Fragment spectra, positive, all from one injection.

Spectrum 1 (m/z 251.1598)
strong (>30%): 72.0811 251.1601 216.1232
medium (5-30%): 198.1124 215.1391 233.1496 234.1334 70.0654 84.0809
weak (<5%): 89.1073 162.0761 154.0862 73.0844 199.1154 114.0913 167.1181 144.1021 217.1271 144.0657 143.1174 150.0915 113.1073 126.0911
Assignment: Ion C10H23N2O5+, likely [M+H]+ of C10H22N2O5; structure open. Observed at 13 s.
Candidates for C10H22N2O5 [M+H]+, with the chance of each: 0.05 NCCCCNCC(=O)C(O)C(O)C(O)CO (in silico); 0.04 NCCCCNC1C(O)OC(CO)C(O)C1O (in silico); 0.04 NCCCCNCC1(O)OC(CO)C(O)C1O (in silico); 0.03 NCCCCNC(C=O)C(O)C(O)C(O)CO (in silico); 0.84 none of these
Annotated peaks: 251.1601 = precursor; 234.1334 = C10H20NO5+ (loss of NH3); 233.1496 = C10H21N2O4+ (loss of H2O); 216.1232 = C10H18NO4+ (loss of H2O + NH3); 215.1391 = C10H19N2O3+ (loss of 2 H2O); 198.1124 = C10H16NO3+ (loss of 2 H2O + NH3); 89.1073 = C4H13N2+ (loss of C6H10O5); 84.0809 = C5H10N+ (loss of C5H13NO5); 72.0811 = C4H10N+ (loss of C6H13NO5); 70.0654 = C4H8N+ (loss of C6H15NO5)

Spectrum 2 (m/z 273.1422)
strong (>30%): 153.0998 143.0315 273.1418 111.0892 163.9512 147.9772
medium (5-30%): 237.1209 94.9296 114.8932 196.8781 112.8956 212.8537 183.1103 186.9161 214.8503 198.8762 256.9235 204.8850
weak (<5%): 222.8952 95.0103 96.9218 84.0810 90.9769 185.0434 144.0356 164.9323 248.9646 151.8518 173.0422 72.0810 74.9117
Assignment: Ion C10H22N2NaO5+, likely [M+Na]+ of C10H22N2O5; structure open. Likely class: Organooxygen compounds. Another ion of the same compound would help confirm this. Observed at 14 s.
Annotated peaks: 273.1418 = precursor; 183.1103 = C7H16N2NaO2+ (loss of C3H6O3); 153.0998 = C6H14N2NaO+ (loss of C4H8O4); 143.0315 = C4H8NaO4+ (loss of C6H14N2O); 111.0892 = C4H12N2Na+ (loss of C6H10O5)

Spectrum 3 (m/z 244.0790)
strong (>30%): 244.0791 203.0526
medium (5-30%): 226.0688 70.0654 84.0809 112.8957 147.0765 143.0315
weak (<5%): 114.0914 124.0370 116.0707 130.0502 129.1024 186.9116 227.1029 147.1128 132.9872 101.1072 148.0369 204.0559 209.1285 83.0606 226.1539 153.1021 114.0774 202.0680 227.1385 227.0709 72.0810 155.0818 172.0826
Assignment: Ion C8H15NNaO6+, likely [M+Na]+ of C8H15NO6; structure open. Likely class: Organooxygen compounds. Observed at 16 s.
Candidates for C8H15NO6 [M+Na]+, with the chance of each: 0.15 N-Acetyl-D-Mannosamine, CC(=O)NC(C=O)C(O)C(O)C(O)CO; 0.06 N-acetylglucosamine, CC(=O)NC1C(O)OC(CO)C(O)C1O; 0.79 none of these
Annotated peaks: 244.0791 = precursor; 226.0688 = C8H13NNaO5+ (loss of H2O); 203.0526 = C6H12NaO6+ (loss of C2H3N); 143.0315 = C4H8NaO4+ (loss of C4H7NO2); 130.0502 = C5H8NO3+ (loss of C3H7NaO3); 124.0370 = C4H7NNaO2+ (loss of C4H8O4); 116.0707 = C5H10NO2+ (loss of C3H5NaO4); 114.0914 = C6H12NO+ (loss of C2H3NaO5); 84.0809 = C5H10N+ (loss of C3H5NaO6); 70.0654 = C4H8N+ (loss of C4H7NaO6)

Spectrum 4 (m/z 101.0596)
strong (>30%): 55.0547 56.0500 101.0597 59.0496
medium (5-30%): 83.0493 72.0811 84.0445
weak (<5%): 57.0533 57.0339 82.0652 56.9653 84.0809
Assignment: Ion C5H9O2+, likely [M+H]+ of C5H8O2; structure open. Observed at 19 s.
Candidates for C5H8O2 [M+H]+, with the chance of each: 0.25 5-valerolactone, O=C1CCCCO1; 0.05 4-pentenoic acid, C=CCCC(=O)O; 0.05 Gamma-Valerolactone, CC1CCC(=O)O1; 0.03 Glutaraldehyde, O=CCCCC=O; 0.62 none of these
Annotated peaks: 101.0597 = precursor; 83.0493 = C5H7O+ (loss of H2O); 59.0496 = C3H7O+ (loss of C2H2O); 55.0547 = C4H7+ (loss of CH2O2)

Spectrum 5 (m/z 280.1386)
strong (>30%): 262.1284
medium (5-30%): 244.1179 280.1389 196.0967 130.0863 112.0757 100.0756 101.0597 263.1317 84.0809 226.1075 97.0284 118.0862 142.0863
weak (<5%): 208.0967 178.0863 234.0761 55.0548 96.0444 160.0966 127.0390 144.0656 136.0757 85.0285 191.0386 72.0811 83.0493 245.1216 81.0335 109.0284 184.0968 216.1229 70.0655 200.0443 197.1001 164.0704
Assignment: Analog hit: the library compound | CC(CO)NC(C=O)C(O)C(O)C(O)CO | [M+H]+ | delta +42.0106 | +C2H2O. Formula C11H21NO7, [M+H]+. The link is tentative. Observed at 19 s.
Annotated peaks: 280.1389 = precursor; 262.1284 = C11H20NO6+ (loss of H2O); 244.1179 = C11H18NO5+ (loss of 2 H2O); 226.1075 = C11H16NO4+ (loss of 3 H2O); 216.1229 = C10H18NO4+ (loss of CH2O2 + H2O); 208.0967 = C11H14NO3+ (loss of H8O4); 196.0967 = C10H14NO3+ (loss of CH8O4); 184.0968 = C9H14NO3+ (loss of C2H8O4); 160.0966 = C7H14NO3+ (loss of C4H8O4); 144.0656 = C6H10NO3+ (loss of C5H12O4); 142.0863 = C7H12NO2+ (loss of C4H10O5); 130.0863 = C6H12NO2+ (loss of C5H10O5); 127.0390 = C6H7O3+ (loss of C5H15NO4); 118.0862 = C5H12NO2+ (loss of C6H10O5); 112.0757 = C6H10NO+ (loss of C5H12O6); 100.0756 = C5H10NO+ (loss of C6H12O6); 97.0284 = C5H5O2+ (loss of C6H17NO5); 85.0285 = C4H5O2+ (loss of C7H17NO5); 84.0809 = C5H10N+ (loss of C6H12O7)

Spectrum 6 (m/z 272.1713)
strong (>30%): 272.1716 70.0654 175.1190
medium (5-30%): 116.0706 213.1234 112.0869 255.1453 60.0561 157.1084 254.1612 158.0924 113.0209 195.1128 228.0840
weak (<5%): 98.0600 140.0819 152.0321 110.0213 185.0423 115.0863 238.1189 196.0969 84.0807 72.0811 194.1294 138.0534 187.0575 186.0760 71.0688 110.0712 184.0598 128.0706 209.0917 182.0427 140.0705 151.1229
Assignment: Ion C11H22N5O3+, likely [M+H]+ of C11H21N5O3; structure open. Likely class: Carboxylic acids and derivatives. Observed at 19 s.
Candidates for C11H21N5O3 [M+H]+, with the chance of each: 0.40 NC(N)=NCCCC(N)C(=O)N1CCCC1C(=O)O; 0.07 Prolylarginine, N=C(N)NCCCC(NC(=O)C1CCCN1)C(=O)O; 0.53 none of these
Annotated peaks: 272.1716 = precursor; 255.1453 = C11H19N4O3+ (loss of NH3); 254.1612 = C11H20N5O2+ (loss of H2O); 213.1234 = C10H17N2O3+ (loss of CH5N3); 195.1128 = C10H15N2O2+ (loss of CH7N3O); 175.1190 = C6H15N4O2+ (loss of C5H7NO); 158.0924 = C6H12N3O2+ (loss of C5H10N2O); 157.1084 = C6H13N4O+ (loss of C5H9NO2); 140.0819 = C6H10N3O+ (loss of C5H12N2O2); 116.0706 = C5H10NO2+ (loss of C6H12N4O); 112.0869 = C5H10N3+ (loss of C6H12N2O3); 98.0600 = C5H8NO+ (loss of C6H14N4O2); 70.0654 = C4H8N+

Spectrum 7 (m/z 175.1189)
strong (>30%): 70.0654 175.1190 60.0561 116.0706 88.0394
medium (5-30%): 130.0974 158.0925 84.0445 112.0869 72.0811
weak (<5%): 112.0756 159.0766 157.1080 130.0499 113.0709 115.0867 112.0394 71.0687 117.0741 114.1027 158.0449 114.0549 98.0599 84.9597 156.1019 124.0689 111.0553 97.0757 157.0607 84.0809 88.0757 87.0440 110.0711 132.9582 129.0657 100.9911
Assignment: Putatively Arginine (C6H14N4O2, [M+H]+): N=C(N)NCCCC(N)C(=O)O. Class: Organic acids and derivatives / Carboxylic acids and derivatives. May be an in-source fragment of scan 6. Observed at 19 s.
Annotated peaks: 175.1190 = precursor; 158.0925 = C6H12N3O2+ (loss of NH3); 157.1080 = C6H13N4O+ (loss of H2O); 130.0974 = C5H12N3O+ (loss of CH3NO); 116.0706 = C5H10NO2+ (piece *CCCC(N)C(=O)O); 115.0867 = C5H11N2O+ (loss of CH4N2O); 114.1027 = C5H12N3+ (loss of CH3NO2); 113.0709 = C5H9N2O+ (loss of CH6N2O); 112.0869 = C5H10N3+ (loss of CH5NO2); 72.0811 = C4H10N+ (loss of C2H5N3O2); 70.0654 = C4H8N+ (loss of C2H7N3O2)

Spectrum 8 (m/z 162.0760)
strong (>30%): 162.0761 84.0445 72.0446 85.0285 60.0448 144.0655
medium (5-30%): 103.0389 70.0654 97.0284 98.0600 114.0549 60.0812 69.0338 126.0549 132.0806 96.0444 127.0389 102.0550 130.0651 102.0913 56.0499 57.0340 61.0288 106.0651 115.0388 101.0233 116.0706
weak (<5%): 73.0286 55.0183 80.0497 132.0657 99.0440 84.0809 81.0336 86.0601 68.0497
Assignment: Composition C6H12NO4+; not identified further. Likely class: Organooxygen compounds. Observed at 19 s.
Annotated peaks: 162.0761 = precursor; 144.0655 = C6H10NO3+ (loss of H2O); 132.0657 = C5H10NO3+ (loss of CH2O); 127.0389 = C6H7O3+ (loss of H2O + NH3); 126.0549 = C6H8NO2+ (loss of 2 H2O); 116.0706 = C5H10NO2+ (loss of CH2O2); 115.0388 = C5H7O3+ (loss of CH5NO); 114.0549 = C5H8NO2+ (loss of CH4O2); 103.0389 = C4H7O3+ (loss of C2H5NO); 102.0550 = C4H8NO2+ (loss of C2H4O2); 101.0233 = C4H5O3+ (loss of C2H7NO); 99.0440 = C5H7O2+ (loss of CH5NO2); 98.0600 = C5H8NO+ (loss of CH2O2 + H2O); 97.0284 = C5H5O2+ (loss of CH7NO2); 96.0444 = C5H6NO+ (loss of CH6O3); 86.0601 = C4H8NO+ (loss of C2H4O3); 85.0285 = C4H5O2+ (loss of C2H7NO2); 84.0809 = C5H10N+ (loss of CH2O4); 84.0445 = C4H6NO+ (loss of C2H6O3); 81.0336 = C5H5O+ (loss of CH7NO3); 80.0497 = C5H6N+ (loss of CH6O4); 73.0286 = C3H5O2+ (loss of C3H7NO2); 72.0446 = C3H6NO+ (loss of C3H6O3); 70.0654 = C4H8N+ (loss of C2H4O4); 69.0338 = C4H5O+ (loss of C2H7NO3); 68.0497 = C4H6N+ (loss of C2H6O4); 61.0288 = C2H5O2+ (loss of C4H7NO2); 60.0812 = C3H10N+ (loss of C3H2O4); 60.0448 = C2H6NO+ (loss of C4H6O3); 57.0340 = C3H5O+ (loss of C3H7NO3); 56.0499 = C3H6N+ (loss of C3H6O4); 55.0183 = C3H3O+ (loss of C3H9NO3)

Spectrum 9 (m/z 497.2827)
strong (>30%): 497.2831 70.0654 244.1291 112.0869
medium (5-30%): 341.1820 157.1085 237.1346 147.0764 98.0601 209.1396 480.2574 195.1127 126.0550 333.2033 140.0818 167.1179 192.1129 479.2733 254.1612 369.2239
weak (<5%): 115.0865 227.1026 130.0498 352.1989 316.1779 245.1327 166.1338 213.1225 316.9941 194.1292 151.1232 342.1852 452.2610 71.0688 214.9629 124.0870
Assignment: Ion C21H37N8O6+, likely [M+H]+ of C21H36N8O6; structure open. Observed at 20 s.
Annotated peaks: 497.2831 = precursor; 480.2574 = C21H34N7O6+ (loss of NH3); 479.2733 = C21H35N8O5+ (loss of H2O); 369.2239 = C16H29N6O4+ (loss of C5H8N2O2); 352.1989 = C16H26N5O4+ (loss of C5H11N3O2); 341.1820 = C15H25N4O5+ (loss of C6H12N4O); 316.1779 = C16H22N5O2+ (loss of C5H15N3O4); 254.1612 = C11H20N5O2+; 244.1291 = C10H18N3O4+; 237.1346 = C11H17N4O2+; 227.1026 = C10H15N2O4+; 209.1396 = C10H17N4O+; 195.1127 = C10H15N2O2+; 192.1129 = C10H14N3O+; 167.1179 = C9H15N2O+; 166.1338 = C9H16N3+; 157.1085 = C6H13N4O+; 147.0764 = C5H11N2O3+; 140.0818 = C6H10N3O+; 130.0498 = C5H8NO3+; 126.0550 = C6H8NO2+; 115.0865 = C5H11N2O+; 112.0869 = C5H10N3+; 98.0601 = C5H8NO+; 70.0654 = C4H8N+

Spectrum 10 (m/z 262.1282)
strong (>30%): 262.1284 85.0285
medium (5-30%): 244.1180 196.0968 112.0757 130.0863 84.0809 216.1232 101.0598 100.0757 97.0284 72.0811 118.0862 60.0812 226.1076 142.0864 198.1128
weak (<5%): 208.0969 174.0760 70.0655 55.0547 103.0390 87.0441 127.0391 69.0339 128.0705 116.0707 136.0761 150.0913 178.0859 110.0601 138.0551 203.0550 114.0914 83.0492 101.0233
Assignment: acylcarnitine; CAR 4:1;O2; C11H19NO6; [M+H]+. May be an in-source fragment of scan 5. Observed at 20 s.
Annotated peaks: 262.1284 = precursor; 244.1180 = C11H18NO5+ (loss of H2O); 226.1076 = C11H16NO4+ (loss of 2 H2O); 216.1232 = C10H18NO4+ (loss of CH2O2); 208.0969 = C11H14NO3+ (loss of 3 H2O); 203.0550 = C8H11O6+ (loss of C3H9N); 198.1128 = C10H16NO3+ (loss of CH2O2 + H2O); 196.0968 = C10H14NO3+ (loss of CH6O3); 178.0859 = C10H12NO2+ (loss of CH8O4); 174.0760 = C7H12NO4+ (loss of C4H8O2); 150.0913 = C9H12NO+ (loss of C2H8O5); 142.0864 = C7H12NO2+ (loss of C4H8O4); 138.0551 = C7H8NO2+ (loss of C4H12O4); 136.0761 = C8H10NO+ (loss of C3H10O5); 130.0863 = C6H12NO2+ (loss of C5H8O4); 128.0705 = C6H10NO2+ (loss of C5H10O4); 127.0391 = C6H7O3+ (loss of C5H13NO3); 118.0862 = C5H12NO2+ (loss of C6H8O4); 116.0707 = C5H10NO2+ (loss of C6H10O4); 114.0914 = C6H12NO+ (loss of C5H8O5); 112.0757 = C6H10NO+ (loss of C5H10O5); 110.0601 = C6H8NO+ (loss of C5H12O5); 103.0390 = C4H7O3+ (loss of C7H13NO3); 101.0598 = C5H9O2+ (loss of C6H11NO4); 101.0233 = C4H5O3+ (loss of C7H15NO3); 100.0757 = C5H10NO+ (loss of C6H10O5); 97.0284 = C5H5O2+ (loss of C6H15NO4); 87.0441 = C4H7O2+ (loss of C7H13NO4); 85.0285 = C4H5O2+ (loss of C7H15NO4); 84.0809 = C5H10N+ (loss of C6H10O6); 83.0492 = C5H7O+ (loss of C6H13NO5); 72.0811 = C4H10N+ (loss of C7H10O6); 70.0655 = C4H8N+ (loss of C7H12O6); 69.0339 = C4H5O+ (loss of C7H15NO5); 60.0812 = C3H10N+; 55.0547 = C4H7+

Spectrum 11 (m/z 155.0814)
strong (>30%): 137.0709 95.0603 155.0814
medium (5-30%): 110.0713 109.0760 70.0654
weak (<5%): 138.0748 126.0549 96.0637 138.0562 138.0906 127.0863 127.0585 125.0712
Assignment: Composition C7H11N2O2+; not identified further. Observed at 20 s.
Annotated peaks: 155.0814 = precursor; 137.0709 = C7H9N2O+ (loss of H2O); 109.0760 = C6H9N2+ (loss of CH2O2); 95.0603 = C5H7N2+ (loss of C2H4O2); 70.0654 = C4H8N+ (loss of C3H3NO2)

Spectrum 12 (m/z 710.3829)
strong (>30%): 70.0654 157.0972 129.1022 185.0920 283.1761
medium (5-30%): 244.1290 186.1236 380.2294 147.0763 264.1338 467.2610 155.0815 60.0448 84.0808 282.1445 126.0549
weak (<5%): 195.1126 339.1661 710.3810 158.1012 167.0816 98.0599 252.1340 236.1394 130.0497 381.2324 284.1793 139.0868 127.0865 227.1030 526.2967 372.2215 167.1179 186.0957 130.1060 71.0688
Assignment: Ion C31H52N9O10+, likely [M+H]+ of C31H51N9O10; structure open. Likely class: Polypeptides. Observed at 21 s.
Candidates for C31H51N9O10 [M+H]+, with the chance of each: 0.13 NCCCCC(NC(=O)CNC(=O)C1CCCN1C(=O)C1CCCN1C(=O)C(N)CO)C(=O)N1CCCC1C(=O)NC(CCC(N)=O)C(=O)O (in silico); 0.87 none of these
Annotated peaks: 710.3810 = precursor; 282.1445 = C13H20N3O4+; 264.1338 = C13H18N3O3+; 244.1290 = C10H18N3O4+; 186.1236 = C8H16N3O2+; 185.0920 = C8H13N2O3+; 157.0972 = C7H13N2O2+; 155.0815 = C7H11N2O2+; 147.0763 = C5H11N2O3+; 129.1022 = C6H13N2O+; 126.0549 = C6H8NO2+; 84.0808 = C5H10N+; 70.0654 = C4H8N+; 60.0448 = C2H6NO+

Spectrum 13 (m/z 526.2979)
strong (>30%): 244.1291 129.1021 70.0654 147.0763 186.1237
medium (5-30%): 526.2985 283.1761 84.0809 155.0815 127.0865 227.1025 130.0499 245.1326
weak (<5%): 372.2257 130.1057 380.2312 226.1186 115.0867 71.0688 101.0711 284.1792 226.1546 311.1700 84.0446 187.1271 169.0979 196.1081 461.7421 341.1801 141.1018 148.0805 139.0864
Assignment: Ion C23H40N7O7+, likely [M+H]+ of C23H39N7O7; structure open. Likely class: Polypeptides. Observed at 22 s.
Candidates for C23H39N7O7 [M+H]+, with the chance of each: 0.17 NCCCCC(NC(=O)CNC(=O)C1CCCN1)C(=O)N1CCCC1C(=O)NC(CCC(N)=O)C(=O)O (in silico); 0.03 NCCCCC(NC(=O)C1CCCN1C(=O)CN)C(=O)N1CCCC1C(=O)NC(CCC(N)=O)C(=O)O (in silico); 0.80 none of these
Annotated peaks: 526.2985 = precursor; 244.1291 = C10H18N3O4+; 227.1025 = C10H15N2O4+; 186.1237 = C8H16N3O2+; 155.0815 = C7H11N2O2+; 147.0763 = C5H11N2O3+; 130.0499 = C5H8NO3+; 129.1021 = C6H13N2O+; 127.0865 = C6H11N2O+; 84.0809 = C5H10N+; 70.0654 = C4H8N+

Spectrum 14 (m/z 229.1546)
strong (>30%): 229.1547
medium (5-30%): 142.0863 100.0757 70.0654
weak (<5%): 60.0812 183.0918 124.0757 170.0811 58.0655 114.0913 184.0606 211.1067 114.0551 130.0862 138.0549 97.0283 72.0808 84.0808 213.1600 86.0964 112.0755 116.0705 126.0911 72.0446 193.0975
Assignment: Composition C11H21N2O3+; not identified further. Likely class: Carboxylic acids and derivatives. May be an in-source fragment. Observed at 23 s.
Annotated peaks: 229.1547 = precursor; 170.0811 = C8H12NO3+ (loss of C3H9N); 142.0863 = C7H12NO2+ (loss of C4H9NO); 130.0862 = C6H12NO2+ (loss of C5H9NO); 124.0757 = C7H10NO+ (loss of C4H11NO2); 114.0913 = C6H12NO+ (loss of C5H9NO2); 114.0551 = C5H8NO2+ (loss of C6H13NO); 100.0757 = C5H10NO+ (loss of C6H11NO2); 97.0283 = C5H5O2+ (loss of C6H16N2O); 86.0964 = C5H12N+ (loss of C6H9NO3); 84.0808 = C5H10N+ (loss of C6H11NO3); 72.0808 = C4H10N+ (loss of C7H11NO3); 70.0654 = C4H8N+ (loss of C7H13NO3); 60.0812 = C3H10N+ (loss of C8H11NO3); 58.0655 = C3H8N+ (loss of C8H13NO3)

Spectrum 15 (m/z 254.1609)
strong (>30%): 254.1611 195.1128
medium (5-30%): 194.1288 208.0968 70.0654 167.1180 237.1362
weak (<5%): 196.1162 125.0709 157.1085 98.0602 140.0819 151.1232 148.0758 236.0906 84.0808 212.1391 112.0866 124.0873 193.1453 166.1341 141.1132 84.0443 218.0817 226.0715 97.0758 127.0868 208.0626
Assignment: Composition C11H20N5O2+; not identified further. Likely class: Carboxylic acids and derivatives. Observed at 24 s.
Annotated peaks: 254.1611 = precursor; 195.1128 = C10H15N2O2+ (loss of CH5N3); 194.1288 = C10H16N3O+ (loss of CH4N2O); 167.1180 = C9H15N2O+ (loss of C2H5N3O); 70.0654 = C4H8N+ (loss of C7H12N4O2)

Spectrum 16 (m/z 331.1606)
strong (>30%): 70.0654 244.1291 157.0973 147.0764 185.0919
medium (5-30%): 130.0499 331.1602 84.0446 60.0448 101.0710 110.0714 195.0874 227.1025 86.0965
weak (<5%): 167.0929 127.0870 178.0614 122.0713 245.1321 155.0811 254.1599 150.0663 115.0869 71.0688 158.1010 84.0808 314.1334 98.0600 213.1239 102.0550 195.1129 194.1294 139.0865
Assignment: Ion C13H23N4O6+, likely [M+H]+ of C13H22N4O6; structure open. Likely class: Polypeptides. Observed at 26 s.
Candidates for C13H22N4O6 [M+H]+, with the chance of each: 0.49 Ser-Pro-Gln, NC(=O)CCC(NC(=O)C1CCCN1C(=O)C(N)CO)C(=O)O; 0.51 none of these
Annotated peaks: 331.1602 = precursor; 244.1291 = C10H18N3O4+ (loss of C3H5NO2); 227.1025 = C10H15N2O4+ (loss of C3H8N2O2); 185.0919 = C8H13N2O3+ (loss of C5H10N2O3); 167.0929 = C7H11N4O+ (loss of C6H12O5); 157.0973 = C7H13N2O2+ (loss of C6H10N2O4); 147.0764 = C5H11N2O3+ (loss of C8H12N2O3); 130.0499 = C5H8NO3+; 127.0870 = C6H11N2O+; 110.0714 = C5H8N3+; 101.0710 = C4H9N2O+; 86.0965 = C5H12N+; 84.0446 = C4H6NO+; 70.0654 = C4H8N+; 60.0448 = C2H6NO+

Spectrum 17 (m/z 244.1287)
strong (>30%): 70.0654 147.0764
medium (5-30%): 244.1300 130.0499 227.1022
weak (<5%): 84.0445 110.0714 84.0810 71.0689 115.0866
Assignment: Composition C10H18N3O4+; not identified further. Likely class: Carboxylic acids and derivatives. Observed at 27 s.
Annotated peaks: 244.1300 = precursor; 227.1022 = C10H15N2O4+ (loss of NH3); 147.0764 = C5H11N2O3+ (loss of C5H7NO); 130.0499 = C5H8NO3+ (loss of C5H10N2O); 70.0654 = C4H8N+ (loss of C6H10N2O4)

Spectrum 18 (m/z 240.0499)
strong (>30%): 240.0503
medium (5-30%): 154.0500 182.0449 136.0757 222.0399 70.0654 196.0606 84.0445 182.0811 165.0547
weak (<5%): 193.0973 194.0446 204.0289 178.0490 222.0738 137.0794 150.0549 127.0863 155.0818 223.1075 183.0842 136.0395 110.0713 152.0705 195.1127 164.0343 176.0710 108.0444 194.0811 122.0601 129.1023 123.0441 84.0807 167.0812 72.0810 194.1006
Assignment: Ion C10H10NO6+, likely [M+H]+ of C10H9NO6; structure open. Observed at 27 s.
Annotated peaks: 240.0503 = precursor; 222.0399 = C10H8NO5+ (loss of H2O); 204.0289 = C10H6NO4+ (loss of 2 H2O); 196.0606 = C9H10NO4+ (loss of CO2); 194.0446 = C9H8NO4+ (loss of CH2O2); 182.0449 = C8H8NO4+ (loss of C2H2O2); 178.0490 = C9H8NO3+ (loss of CH2O3); 165.0547 = C9H9O3+ (loss of CHNO3); 164.0343 = C8H6NO3+ (loss of C2H4O3); 154.0500 = C7H8NO3+ (loss of C3H2O3); 152.0705 = C8H10NO2+ (loss of C2O4); 150.0549 = C8H8NO2+ (loss of C2H2O4); 136.0395 = C7H6NO2+ (loss of C3H4O4); 123.0441 = C7H7O2+ (loss of C3H3NO4); 122.0601 = C7H8NO+ (loss of C3H2O5); 108.0444 = C6H6NO+ (loss of C4H4O5); 84.0445 = C4H6NO+ (loss of C6H4O5)

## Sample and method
Source: Homo sapiens
Acquired on: Q Exactive
Preparation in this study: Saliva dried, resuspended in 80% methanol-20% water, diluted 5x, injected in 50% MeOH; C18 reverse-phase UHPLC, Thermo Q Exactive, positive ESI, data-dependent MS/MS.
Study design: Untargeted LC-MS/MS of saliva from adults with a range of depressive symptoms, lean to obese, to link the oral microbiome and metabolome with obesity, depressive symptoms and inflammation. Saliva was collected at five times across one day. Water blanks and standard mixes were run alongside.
Extract: 80% methanol
Time: 19:00 h
Material: saliva
Study: SEED - Saliva Dataset
